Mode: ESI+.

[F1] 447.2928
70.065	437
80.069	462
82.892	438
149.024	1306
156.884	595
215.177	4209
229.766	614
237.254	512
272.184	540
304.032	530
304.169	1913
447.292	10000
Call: No confident match or formula. It comes off at 31.5 min.

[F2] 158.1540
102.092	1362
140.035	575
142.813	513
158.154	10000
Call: Ion C9H20NO+, likely [M+H]+ of C9H19NO; structure open. Estimated probability 0.90. It comes off at 31.4 min.
Peak assignments: 102.092 = C5H12NO+; 158.154 = C9H20NO+ precursor

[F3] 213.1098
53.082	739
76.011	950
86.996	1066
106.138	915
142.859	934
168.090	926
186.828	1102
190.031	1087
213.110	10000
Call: Not annotated. It comes off at 31.4 min.

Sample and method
Listed for the study as a whole: Synechococcus, environmental samples
Mass spectrometer: Q Exactive HF
Preparation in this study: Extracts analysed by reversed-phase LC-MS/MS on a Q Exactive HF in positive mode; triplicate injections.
Method: positive mode LC-MS/MS, Q Exactive HF
Title: DOM Interlab-LCMS 2021 - Lab24
Tags: InterLab Study, DOM
